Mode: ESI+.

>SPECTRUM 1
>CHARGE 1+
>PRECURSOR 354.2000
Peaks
(55.054,8)
(56.050,16) C3H6N+
(60.045,11) C2H6NO+
(61.011,9)
(69.070,9)
(70.065,113) C4H8N+
(72.081,49) C4H10N+
(74.060,13) C3H8NO+
(84.044,25) C4H6NO+
(84.081,78) C5H10N+
(86.096,131) C5H12N+
(110.071,38) C5H8N3+
(113.071,11) C5H9N2O+
(116.070,12) C5H10NO2+
(120.081,63) C8H10N+
(129.102,50) C6H13N2O+
(142.047,93) C4H9NNaO3+
(152.032,35) C5H7NNaO3+
(154.084,13) C6H13NNaO2+
(156.077,10)
(159.113,9)
(197.090,33) C7H14N2NaO3+
(223.105,36) C9H16N2NaO3+
(241.116,252) C9H18N2NaO4+
(310.176,17)
(336.189,5)
(354.200,999) precursor
$$$$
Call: Ion C15H29N3NaO5+, likely [M+Na]+ of C15H29N3O5; structure open. Class: Polypeptides. Estimated probability 0.90. Retention time: 134 s.
Chance of each structure for C15H29N3O5 [M+Na]+: Val-Thr-Ile, CCC(C)C(NC(=O)C(NC(=O)C(N)C(C)C)C(C)O)C(=O)O: 0.11 | Val-Thr-Leu, CC(C)CC(NC(=O)C(NC(=O)C(N)C(C)C)C(C)O)C(=O)O: 0.03 | not listed: 0.86

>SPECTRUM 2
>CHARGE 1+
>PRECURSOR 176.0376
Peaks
(55.018,11)
(56.050,16)
(58.995,400) C2H3S+
(60.056,28)
(70.065,310) C4H8N+
(71.069,53)
(72.044,82) C3H6NO+
(72.081,15)
(76.022,28)
(84.044,999) C4H6NO+ (loss of C2H4O2S)
(85.011,71) C4H5S+ (loss of C2H5NO3)
(86.006,432) C3H4NS+ (loss of C3H6O3)
(86.990,165) C3H3OS+ (loss of C3H7NO2)
(88.039,14)
(102.037,90) C4H8NS+ (loss of C2H2O3)
(104.017,36)
(105.001,199) C3H5O2S+ (loss of C3H5NO)
(112.022,430) C5H6NS+ (loss of CH2O2 + H2O)
(113.071,157)
(114.037,31)
(114.055,27)
(115.087,41)
(116.071,66) C5H10NO2+ (loss of COS)
(117.074,27)
(120.081,13)
(130.032,769) C5H8NOS+ (loss of CH2O2)
(130.086,14)
(131.016,58) C5H7O2S+ (loss of CH3NO)
(132.011,64) C4H6NO2S+ (loss of C2H4O)
(134.019,19)
(135.003,17)
(144.066,14)
(148.043,227) C5H10NO2S+ (loss of CO)
(158.027,65) C6H8NO2S+ (loss of H2O)
(159.076,210)
(176.038,790) precursor
$$$$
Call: Ion formula C6H10NO3S+; adduct and structure open. Class: Carboxylic acids and derivatives. Estimated probability 0.99. Retention time: 27 s.
Chance of each structure: 2-acetyl-1,3-thiazolidine-4-carboxylic acid, CC(=O)C1NC(C(=O)O)CS1 as [M+H]+: 0.13 | Lactoylcysteine, CC(O)C(=O)NC(CS)C(=O)O as [M+H-H2O]+: 0.03 | not listed: 0.84

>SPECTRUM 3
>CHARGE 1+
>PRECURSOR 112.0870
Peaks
(56.965,49)
(66.005,25)
(68.050,37)
(75.010,151)
(83.060,81) C4H7N2+ (loss of CH3N)
(84.015,203)
(84.081,10)
(91.023,14)
(93.020,42)
(95.060,999) C5H7N2+ (loss of NH3)
(112.087,239) precursor
$$$$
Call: [M+H]+ of C5H9N3: Histamine, NCCc1c[nH]cn1. Class: Organonitrogen compounds. Estimated probability 0.93. Retention time: 18 s.
Chance of each structure for C5H9N3 [M+H]+: Histamine, NCCc1c[nH]cn1: 0.93 | not listed: 0.07

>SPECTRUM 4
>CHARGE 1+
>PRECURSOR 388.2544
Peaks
(55.054,19)
(56.050,39)
(60.045,40)
(61.011,15)
(69.070,22)
(70.065,424)
(71.068,21)
(72.081,142)
(74.060,26)
(84.044,75)
(84.081,249)
(85.084,16)
(86.096,231)
(87.044,39)
(88.039,22)
(89.060,999) C4H9O2+
(102.055,23)
(104.053,17)
(110.071,88)
(116.070,32)
(120.081,66)
(129.102,145)
(130.086,20)
(133.086,556) C6H13O3+
(136.076,23)
(169.134,20)
(173.129,33)
(177.112,185) C8H17O4+
(201.125,16)
(221.139,46)
(239.149,19)
(283.175,55) C12H27O7+
(327.201,47) C14H31O8+ (loss of C2H7NO)
(371.227,519) C16H35O9+ (loss of NH3)
$$$$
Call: Ion formula C16H38NO9+; adduct and structure open. Class: Organooxygen compounds. Estimated probability 0.99. Retention time: 133 s.

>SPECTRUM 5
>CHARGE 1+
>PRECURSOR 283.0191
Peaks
(55.055,53) C4H7+
(56.050,21)
(57.070,88) C4H9+
(67.054,48) C5H7+
(69.070,75) C5H9+
(71.085,44)
(74.060,109)
(79.054,20) C6H7+
(81.070,58)
(83.085,47)
(85.101,23)
(89.060,19) C4H9O2+
(93.070,41)
(95.086,57)
(97.065,22) C6H9O+
(97.101,41)
(107.086,30)
(109.101,27)
(111.080,19)
(120.966,176)
(121.101,34)
(135.117,23)
(136.076,36)
(149.132,28)
(151.062,96)
(164.930,26)
(167.031,44)
(182.082,42)
(185.042,99) C6H10NaO5+ (loss of H3PO4)
(203.052,47) C6H12NaO6+ (loss of HPO3)
(222.997,19) C4H9NaO7P+ (loss of C2H4O2)
(246.998,67)
(247.242,31)
(265.008,239) C6H11NaO8P+ (loss of H2O)
(265.253,24)
(283.019,999) precursor
$$$$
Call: Ion C6H13NaO9P+, likely [M+Na]+ of C6H13O9P; structure open. Estimated probability 0.98. Retention time: 31 s.

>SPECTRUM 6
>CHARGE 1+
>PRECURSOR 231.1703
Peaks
(55.055,102) C4H7+
(55.935,22)
(60.045,32)
(69.070,14)
(72.081,999) C4H10N+
(84.081,63) C5H10N+
(86.096,104) C5H12N+
(106.050,21)
(128.951,34)
(129.102,35)
(132.102,48) C6H14NO2+ (loss of C5H9NO)
(133.035,38)
(156.978,29)
(161.029,78)
(161.961,13)
(174.985,35)
(185.165,12)
(201.004,20)
(213.001,21)
(231.171,69) precursor
$$$$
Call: Ion C11H23N2O3+, likely [M+H]+ of C11H22N2O3; structure open. Class: Carboxylic acids and derivatives. Estimated probability 0.97. Retention time: 102 s.
Chance of each structure for C11H22N2O3 [M+H]+: Valylleucine, CC(C)CC(NC(=O)C(N)C(C)C)C(=O)O: 0.08 | ValylIsoleucine, CCC(C)C(NC(=O)C(N)C(C)C)C(=O)O: 0.05 | not listed: 0.87

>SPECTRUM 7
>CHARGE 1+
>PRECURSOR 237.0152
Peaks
(55.055,88)
(57.070,46)
(61.011,492) C2H5S+
(67.054,72)
(69.070,80)
(70.065,31)
(79.054,48) C6H7+
(81.070,89)
(83.049,31)
(83.086,66)
(86.006,145) C3H4NS+
(93.070,76)
(94.065,32)
(95.086,73)
(97.101,38)
(107.086,48)
(109.101,44)
(120.081,535)
(121.101,59)
(135.117,64)
(136.076,38)
(146.060,52) C9H8NO+ (loss of CHNS2)
(149.132,33)
(152.016,341) C7H6NOS+ (loss of C3H3NS)
(154.942,44)
(166.086,96)
(172.953,50)
(174.055,31)
(177.012,732) C8H5N2OS+ (loss of C2H4S)
(191.027,74) C9H7N2OS+ (loss of CH2S)
(192.066,38)
(193.973,121)
(196.006,30)
(213.940,42)
(219.211,64)
(237.016,999) precursor
$$$$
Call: Ion C10H9N2OS2+, likely [M+H]+ of C10H8N2OS2; structure open. Class: Benzothiazoles. Estimated probability 0.94. Retention time: 38 s.
Chance of each structure for C10H8N2OS2 [M+H]+: 2-(4,5-dihydro-1,3-thiazol-2-yl)-1,3-benzothiazol-6-ol, Oc1ccc2nc(C3=NCCS3)sc2c1: 0.52 | 2-(4,5-dihydro-1,3-thiazol-2-yl)-1,2-benzothiazol-3-one, O=c1c2ccccc2sn1C1=NCCS1: 0.04 | 2-(4,5-dihydro-1,3-thiazol-2-yl)-1,3-benzothiazol-4-ol, Oc1cccc2sc(C3=NCCS3)nc12: 0.04 | not listed: 0.40

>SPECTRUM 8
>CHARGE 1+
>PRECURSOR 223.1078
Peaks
(55.054,34)
(56.965,327)
(57.070,27)
(67.054,61) C5H7+
(69.070,51) C5H9+
(71.049,31)
(73.028,110) C3H5O2+
(79.054,54) C6H7+
(81.070,75) C6H9+
(83.086,27)
(84.081,26)
(89.060,55)
(91.054,36)
(93.070,71) C7H9+
(95.049,45) C6H7O+
(95.085,63) C7H11+
(98.976,52)
(100.991,43)
(103.054,41) C8H7+
(107.049,33)
(107.086,41) C8H11+
(112.991,70)
(120.081,999) C8H10N+
(121.101,49) C9H13+
(131.002,355)
(135.117,27)
(149.012,463)
(149.023,104) C8H5O3+ (loss of C3H10N2)
(166.086,207) C9H12NO2+ (loss of C2H3NO)
(167.023,47)
(177.102,79) C10H13N2O+ (loss of CH2O2)
(184.970,27)
(185.013,35)
(196.007,37)
(211.028,55)
(223.111,58)
$$$$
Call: Ion C11H15N2O3+, likely [M+H]+ of C11H14N2O3; structure open. Class: Carboxylic acids and derivatives. Estimated probability 0.95. Retention time: 49 s.
Chance of each structure for C11H14N2O3 [M+H]+: Glycyl-phenylalanine, NCC(=O)NC(Cc1ccccc1)C(=O)O: 0.38 | 2-(methylcarbamoylamino)-3-phenylpropanoic acid, CNC(=O)NC(Cc1ccccc1)C(=O)O: 0.04 | not listed: 0.58

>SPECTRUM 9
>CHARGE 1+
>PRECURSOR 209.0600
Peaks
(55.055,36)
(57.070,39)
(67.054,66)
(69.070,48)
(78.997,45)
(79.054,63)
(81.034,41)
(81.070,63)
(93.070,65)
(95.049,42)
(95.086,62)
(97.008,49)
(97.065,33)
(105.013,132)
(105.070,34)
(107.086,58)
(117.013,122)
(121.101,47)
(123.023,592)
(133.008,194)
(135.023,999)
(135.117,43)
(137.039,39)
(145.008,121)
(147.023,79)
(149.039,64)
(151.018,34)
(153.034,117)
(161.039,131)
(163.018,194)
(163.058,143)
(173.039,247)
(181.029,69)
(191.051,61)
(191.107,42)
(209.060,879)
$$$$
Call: Formula only (level 4): ion C14H9O2+; adduct uncertain. Retention time: 46 s.

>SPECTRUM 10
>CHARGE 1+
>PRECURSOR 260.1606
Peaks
(56.050,85) C3H6N+
(60.045,11)
(69.070,53) C5H9+
(70.065,42) C4H8N+
(72.081,62) C4H10N+
(75.055,15)
(83.060,650) C4H7N2+
(84.044,779) C4H6NO+
(84.081,196) C5H10N+
(85.028,14)
(86.096,999) C5H12N+
(88.039,81) C3H6NO2+
(98.984,100)
(101.071,79) C4H9N2O+
(104.107,19)
(106.050,21)
(113.059,19)
(129.065,80) C5H9N2O2+
(129.102,51) C6H13N2O+
(130.050,59) C5H8NO3+
(130.086,42) C6H12NO2+
(131.001,17)
(132.102,291) C6H14NO2+
(141.067,12)
(143.118,151) C7H15N2O+
(147.076,84) C5H11N2O3+
(147.113,45) C6H15N2O2+
(171.112,41) C8H15N2O2+ (loss of C3H7NO2)
(173.021,27)
(196.144,76) C10H18N3O+ (loss of CH2O2 + H2O)
(197.128,348) C10H17N2O2+ (loss of CH5NO2)
(225.123,45) C11H17N2O3+ (loss of H2O + NH3)
(242.150,864) C11H20N3O3+ (loss of H2O)
(243.134,532) C11H19N2O4+ (loss of NH3)
(247.992,14)
(260.164,88)
$$$$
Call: Ion C11H22N3O4+, likely [M+H]+ of C11H21N3O4; structure open. Estimated probability 0.98. Retention time: 40 s.
Chance of each structure for C11H21N3O4 [M+H]+: Gln-Ile, CCC(C)C(NC(=O)C(N)CCC(N)=O)C(=O)O: 0.13 | Gln-Leu, CC(C)CC(NC(=O)C(N)CCC(N)=O)C(=O)O: 0.04 | not listed: 0.83

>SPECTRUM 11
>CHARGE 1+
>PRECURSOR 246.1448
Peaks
(57.034,19)
(57.070,37)
(60.081,84) C3H10N+
(69.070,107) C5H9+
(70.029,22)
(70.065,10)
(72.081,21)
(84.044,11)
(84.081,59) C5H10N+
(85.028,999) C4H5O2+
(85.065,20)
(86.096,183) C5H12N+
(87.055,140) C3H7N2O+
(98.024,42) C4H4NO2+
(110.024,125) C5H4NO2+
(113.034,21)
(113.107,78) C6H13N2+
(114.038,21)
(124.039,21)
(129.102,11)
(132.102,58) C6H14NO2+
(137.046,11)
(141.102,170) C7H13N2O+
(144.102,13)
(155.118,21)
(166.086,153) C9H12NO2+ (loss of CH8N2O2)
(181.979,11)
(183.113,23)
(187.093,68)
(187.111,95)
(200.139,65) C9H18N3O2+ (loss of CH2O2)
(211.107,21)
(212.092,166)
(229.118,138) C10H17N2O4+ (loss of NH3)
(246.146,41) precursor
$$$$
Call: Ion C10H20N3O4+, likely [M+H]+ of C10H19N3O4; structure open. Class: Carboxylic acids and derivatives. Estimated probability 0.91. Retention time: 42 s.
Chance of each structure for C10H19N3O4 [M+H]+: Asparaginyl-Isoleucine, CCC(C)C(NC(=O)C(N)CC(N)=O)C(=O)O: 0.18 | Asn-Leu, CC(C)CC(NC(=O)C(N)CC(N)=O)C(=O)O: 0.04 | not listed: 0.78

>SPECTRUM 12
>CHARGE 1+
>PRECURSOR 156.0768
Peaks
(56.965,12)
(67.054,28)
(68.058,25)
(82.052,17)
(82.065,13)
(83.060,71) C4H7N2+ (loss of C2H3NO2)
(86.096,10)
(93.045,52) C5H5N2+ (loss of CH5NO2)
(95.060,72) C5H7N2+ (loss of CH3NO2)
(98.984,20)
(110.071,999) C5H8N3+ histidine immonium
(110.105,19)
(114.066,106)
(123.998,20)
(128.071,11)
(131.002,18)
(132.979,26)
(133.034,17)
(149.012,22)
(156.077,201) precursor
$$$$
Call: Level 2: histidine | C6H9N3O2 | [M+H]+ | NC(Cc1cnc[nH]1)C(=O)O. (Carboxylic acids and derivatives). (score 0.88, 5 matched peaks). Retention time: 34 s.

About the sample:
Sample origin: Mus musculus
Instrument: Q Exactive
Preparation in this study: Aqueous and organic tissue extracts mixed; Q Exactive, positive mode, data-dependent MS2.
Sample metadata: extract: aqueous and organic extracts mixed; method: Q Exactive, positive mode, ddMS2; material: oesophagus tissue
Project: Mice GIMap Oesophagus Positive
